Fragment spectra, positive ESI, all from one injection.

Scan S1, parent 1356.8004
204.0867: 100 C8H14NO5+
520.5087: 48
186.0761: 22 C8H12NO4+
366.1397: 17 C14H24NO10+
264.2680: 15 C18H34N+
274.0922: 15 C11H16NO7+
682.5617: 12
292.1028: 12 C11H18NO8+
203.0820: 11 C11H11N2O2+
502.4985: 10 C34H64NO+
-> Ion C65H118N3O26+, likely [M+H]+ of C65H117N3O26; structure open. Class: Sphingolipids. Estimated probability 0.99. Retention time: 356 s. Collision energy 23.
Possible structures for C65H117N3O26 [M+H]+ (probability): GM2 d18:1/16:0, CCCCCCCCCCCCCC=CC(O)C(COC1OC(CO)C(OC2OC(CO)C(OC3OC(CO)C(O)C(O)C3NC(C)=O)C(OC3(C(=O)O)CC(O)C(NC(C)=O)C(C(O)C(O)CO)O3)C2O)C(O)C1O)NC(=O)CCCCCCCCCCCCCCC, p=47%; GM2 d20:1/14:0, CCCCCCCCCCCCCCCC=CC(O)C(COC1OC(CO)C(OC2OC(CO)C(OC3OC(CO)C(O)C(O)C3NC(C)=O)C(OC3(C(=O)O)CC(O)C(NC(C)=O)C(C(O)C(O)CO)O3)C2O)C(O)C1O)NC(=O)CCCCCCCCCCCCC, p=4%; CCCCCCCCCCCCCC=CC(O)C(COC1OC(CO)C(OC2OC(CO)C(OC3OC(COC4(C(=O)O)CC(O)C(NC(C)=O)C(C(O)C(O)CO)O4)C(O)C(O)C3NC(C)=O)C(O)C2O)C(O)C1O)NC(=O)CCCCCCCCCCCCCCC, p=4%; something else, p=45%

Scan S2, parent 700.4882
184.0734: 100
700.4872: 94 precursor
641.4141: 67 C33H63NaO8P+ (loss of C3H9N)
517.4229: 37 C31H58NaO4+
146.9819: 23 C2H5NaO4P+
495.4407: 12 C31H59O4+
86.0965: 9 C5H12N+
641.4692: 5
-> Ion formula C36H72NNaO8P+; adduct and structure open. Estimated probability 0.99. Retention time: 389 s. Collision energy 23.

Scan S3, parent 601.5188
601.5189: 100 precursor
313.2735: 39 C19H37O3+
341.3048: 11 C21H41O3+
95.0854: 4 C7H11+
205.1950: 4 C15H25+
81.0698: 3 C6H9+
271.2416: 3 C20H31+
239.2365: 3 C16H31O+
93.0698: 3 C7H9+
107.0856: 3 C8H11+
-> Tentative composition C39H69O4+. Estimated probability 0.83. Retention time: 394 s. Collision energy 23.

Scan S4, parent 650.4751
184.0732: 100 C5H15NO4P+
650.4745: 18 precursor
228.9681: 4
-> phosphatidylcholine; PC 26:0; C34H68NO8P; [M+H]+. Retention time: 367 s. Collision energy 23.

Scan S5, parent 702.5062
184.0731: 100 C5H15NO4P+
185.0768: 10
702.5006: 3 precursor
-> [M+H]+ of PC 30:2, C38H72NO8P. Estimated probability 0.95. Retention time: 393 s. Collision energy 23.

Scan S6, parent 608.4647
608.4642: 100 precursor
184.0733: 32 C5H15NO4P+
104.1069: 31 C5H14NO+
590.4525: 13 C32H65NO6P+ (loss of H2O)
228.9712: 3
496.2698: 2
552.3297: 2
107.8600: 1
416.0020: 1
365.9012: 1
-> Fragments are those of a lysophosphatidylcholine. Mass fits LPC 24:0, C32H66NO7P, as [M+H]+. Retention time: 388 s. Collision energy 23.

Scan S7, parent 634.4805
634.4796: 100 precursor
184.0733: 36 C5H15NO4P+
104.1070: 30 C5H14NO+
616.4683: 13 C34H67NO6P+ (loss of H2O)
228.9638: 4
476.0462: 2
305.9350: 1
284.0334: 1
-> Ion C34H69NO7P+, likely [M+H]+ of C34H68NO7P; structure open. Estimated probability 0.99. Retention time: 390 s. Collision energy 23.

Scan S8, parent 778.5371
184.0733: 100 C5H15NO4P+
778.5334: 15 precursor
691.4276: 4
-> PC 36:6, C44H76NO8P, [M+H]+; phosphatidylcholine by its class-specific fragments. Sum composition; the individual chains are not resolved. Retention time: 395 s. Collision energy 23.

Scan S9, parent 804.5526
184.0732: 100 C5H15NO4P+
804.5496: 15 precursor
-> Ion C46H79NO8P+, likely [M+H]+ of C46H78NO8P; structure open. Class: Glycerophospholipids. Estimated probability 0.90. Retention time: 405 s. Collision energy 23.

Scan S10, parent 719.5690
184.0733: 100 C5H15NO4P+
465.3456: 5 C23H50N2O5P+
-> Ion C39H80N2O7P+, likely [M+H]+ of C39H79N2O7P; structure open. Estimated probability 0.90. Retention time: 368 s. Collision energy 23.

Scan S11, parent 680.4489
184.0732: 100 C5H15NO4P+
680.4457: 33 precursor
495.4030: 3
185.0767: 3
228.9683: 3
-> Ion formula C34H67NO10P+; adduct and structure open. Estimated probability 0.98. Retention time: 312 s. Collision energy 23.

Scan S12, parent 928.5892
651.5342: 100 C43H71O4+
228.9684: 41
544.9722: 28
667.5269: 16 C36H76O8P+
719.4225: 12
700.6802: 12
300.9924: 12
216.0407: 11 C12H8O4+•
714.5056: 11 C39H73NO8P+
143.0326: 11
-> Lipid: PI 40:6 (C49H83O13P, [M+NH4]+). Retention time: 402 s. Collision energy 23.

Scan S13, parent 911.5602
283.0187: 100 C6H13NaO9P+
630.5524: 25
652.5341: 25
284.0222: 14
651.5322: 5
629.5488: 5
670.5444: 4
-> Ion C47H85NaO13P+, likely [M+Na]+ of C47H85O13P; structure open. Class: Glycerophospholipids. Estimated probability 0.96. Retention time: 414 s. Collision energy 23.

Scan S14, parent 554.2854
511.2428: 100 C24H41NaO8P+ (loss of C2H5N)
554.2837: 83 precursor
164.0083: 56 C2H8NNaO4P+
413.2675: 49
465.2380: 14 C23H39NaO6P+ (loss of C3H7NO2)
228.9694: 10
120.9663: 8
413.2990: 8
145.9976: 6 C2H6NNaO3P+
391.2838: 6 C24H39O4+
-> Ion C26H46NNaO8P+, likely [M+Na]+ of C26H46NO8P; structure open. Estimated probability 0.92. Retention time: 282 s. Collision energy 23.

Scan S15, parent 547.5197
210.1853: 100 C13H24NO+
227.2117: 82 C13H27N2O+
530.4933: 27 C35H64NO2+ (loss of NH3)
228.9722: 2
154.8060: 2
228.9592: 2
116.9783: 2
113.1548: 2
-> Formula only (level 4): ion C35H67N2O2+; adduct uncertain. Retention time: 362 s. Collision energy 23.

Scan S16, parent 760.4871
619.4686: 100 C39H64NaO4+
760.4884: 100 precursor
717.4454: 75 C39H67NaO8P+ (loss of C2H5N)
184.0733: 52
164.0084: 40 C2H8NNaO4P+
575.5030: 16 C37H67O4+
597.4878: 10 C39H65O4+
299.0620: 7
505.1070: 6
431.0879: 5
-> Ion formula C41H72NNaO8P+; adduct and structure open. Class: Glycerophospholipids. Estimated probability 0.99. Retention time: 411 s. Collision energy 23.

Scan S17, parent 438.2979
438.2973: 100 precursor
284.2953: 42 C18H38NO+
420.2874: 36 C21H43NO5P+ (loss of H2O)
266.2838: 34 C18H36N+
202.0890: 13
202.0657: 12
364.2619: 9 C18H39NO4P+ (loss of C3H6O2)
243.0821: 7
-> [M+H]+ of LPE O-16:1, C21H44NO6P. Estimated probability 0.90. Retention time: 293 s. Collision energy 23.

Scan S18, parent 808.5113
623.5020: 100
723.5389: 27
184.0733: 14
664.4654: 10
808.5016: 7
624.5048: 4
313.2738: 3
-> Fragments are those of a phosphatidylserine. Mass fits PS 38:6, C44H74NO10P, as [M+H]+. Only the total of carbons and double bonds is known. Retention time: 390 s. Collision energy 23.

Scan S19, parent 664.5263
184.0733: 100 C5H15NO4P+
523.4713: 26 C33H63O4+
664.5254: 22 precursor
608.3939: 6
552.3318: 5
-> ether phosphatidylcholine; PC O-28:0; C36H74NO7P; [M+H]+. Retention time: 412 s. Collision energy 23.

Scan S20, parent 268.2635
268.2634: 100 precursor
237.2212: 3 C16H29O+ (loss of CH5N)
228.9625: 2
114.0916: 2 C6H12NO+
219.2111: 2 C16H27+ (loss of CH7NO)
-> Ion formula C17H34NO+; adduct and structure open. Estimated probability 0.92. Retention time: 296 s. Collision energy 23.

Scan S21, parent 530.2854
487.2427: 100 C22H41NaO8P+ (loss of C2H5N)
530.2851: 89 precursor
164.0084: 74 C2H8NNaO4P+
389.2672: 33 C22H38NaO4+
120.9662: 17
441.2375: 15 C21H39NaO6P+ (loss of C3H7NO2)
367.2840: 13 C22H39O4+
389.3049: 9
228.9694: 8
327.8446: 4
-> Ion C24H46NNaO8P+, likely [M+Na]+ of C24H46NO8P; structure open. Estimated probability 0.93. Retention time: 287 s. Collision energy 23.
Possible structures for C24H46NO8P [M+Na]+ (probability): CCCCCCCCC=CCCCCCCCC(=O)OCC(COP(=O)(O)OCCN)OC=O (in silico), p=7%; CCCCCCCCC=CCCCCCCCC(=O)OC(COC=O)COP(=O)(O)OCCN (in silico), p=5%; something else, p=88%

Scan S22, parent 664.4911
184.0733: 100 C5H15NO4P+
664.4911: 18 precursor
227.2006: 7 C14H27O2+
608.3951: 5
552.3303: 3
228.9668: 3
-> Fragments are those of a phosphatidylcholine. Mass fits PC 27:0, C35H70NO8P, as [M+H]+. Retention time: 379 s. Collision energy 23.

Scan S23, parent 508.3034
367.2847: 100 C22H39O4+
228.9628: 27
184.0730: 17 C5H15NO4P+
262.8406: 8
305.8147: 8
103.0268: 8
182.9647: 7
-> Ion formula C24H47NO8P+; adduct and structure open. Estimated probability 0.97. Retention time: 282 s. Collision energy 23.

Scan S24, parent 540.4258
540.4250: 100 precursor
340.3208: 33 C21H42NO2+
123.1167: 3 C9H15+
228.9653: 2
300.2888: 1
283.2629: 1
422.3990: 1
-> Ion formula C31H58NO6+; adduct and structure open. Estimated probability 0.99. Retention time: 359 s. Collision energy 23.

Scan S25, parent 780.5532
184.0731: 100 C5H15NO4P+
780.5524: 19 precursor
-> Ion C44H79NO8P+, likely [M+H]+ of C44H78NO8P; structure open. Class: Glycerophospholipids. Estimated probability 0.96. Retention time: 407 s. Collision energy 23.

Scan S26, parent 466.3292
466.3288: 100 precursor
448.3184: 41 C23H47NO5P+ (loss of H2O)
312.3261: 36 C20H42NO+
294.3158: 27 C20H40N+
228.9656: 13
395.8719: 7
392.2934: 6 C20H43NO4P+ (loss of C3H6O2)
360.6956: 6
311.3783: 6
270.1584: 6
-> Ion C23H49NO6P+, likely [M+H]+ of C23H48NO6P; structure open. Estimated probability 0.94. Retention time: 321 s. Collision energy 23.

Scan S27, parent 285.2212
285.2214: 100 precursor
243.1744: 30 C17H23O+ (loss of C3H6)
267.2102: 12 C20H27+ (loss of H2O)
228.9688: 10
225.8189: 8
175.2081: 8
225.1657: 8
-> Ion formula C20H29O+; adduct and structure open. Estimated probability 0.99. Retention time: 287 s. Collision energy 23.
Possible structures (probability): CC1=CC(=O)CC2C1(C)CCC(C)C2(C)CCC(C)CC(=O)O as [M+H-2H2O]+, p=44%; Dehydroabietal, CC(C)c1ccc2c(c1)CCC1C(C)(C=O)CCCC21C as [M+H]+, p=5%; something else, p=51%

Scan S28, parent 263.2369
263.2368: 100 precursor
245.2267: 12 C18H29+ (loss of H2O)
109.1013: 7 C8H13+
95.0855: 7 C7H11+
228.9643: 5
123.1167: 5 C9H15+
81.0700: 4 C6H9+
202.0654: 3
175.1481: 3 C13H19+ (loss of C5H12O)
121.1008: 2 C9H13+
-> Ion formula C18H31O+; adduct and structure open. Estimated probability 1.00. Retention time: 289 s. Collision energy 23.

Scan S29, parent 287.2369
287.2368: 100 precursor
259.2417: 5 C19H31+ (loss of CO)
269.2265: 3 C20H29+ (loss of H2O)
228.9702: 2
177.1641: 2 C13H21+
79.9739: 1
117.8748: 1
91.8964: 1
-> Ion formula C20H31O+; adduct and structure open. Estimated probability 0.99. Retention time: 297 s. Collision energy 23.
Possible structures (probability): miltiradien-20-al, CC(C)C1=CCC2=C(CCC3C(C)(C)CCCC23C=O)C1 as [M+H]+, p=5%; Kolavenic acid, CC(=CC(=O)O)CCC1(C)C(C)CCC2(C)C(C)=CCCC21 as [M+H-H2O]+, p=4%; palustradienal, CC(C)C1=CC2=C(CC1)C1(C)CCCC(C)(C=O)C1CC2 as [M+H]+, p=3%; something else, p=88%

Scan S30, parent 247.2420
247.2421: 100 precursor
135.1168: 6 C10H15+
121.1012: 5 C9H13+
149.1324: 5 C11H17+ (loss of C7H14)
163.1483: 3 C12H19+ (loss of C6H12)
177.1638: 2 C13H21+ (loss of C5H10)
95.0857: 2 C7H11+
191.1794: 2 C14H23+ (loss of C4H8)
123.1168: 2 C9H15+
109.1013: 2 C8H13+
-> Ion formula C18H31+; adduct and structure open. Estimated probability 1.00. Retention time: 312 s. Collision energy 23.

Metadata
Organism or sample type: Homo sapiens
Instrument: Thermo Orbitrap Exploris 240
Study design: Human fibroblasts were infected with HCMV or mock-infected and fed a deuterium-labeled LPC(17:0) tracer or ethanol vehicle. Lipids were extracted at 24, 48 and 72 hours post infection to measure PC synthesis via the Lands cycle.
Sample: time: 72 hours post infection; treatment: mock infection; strain: HFF-hTERT fibroblasts; material: cultured fibroblast cells; infection status: Uninfected
Project: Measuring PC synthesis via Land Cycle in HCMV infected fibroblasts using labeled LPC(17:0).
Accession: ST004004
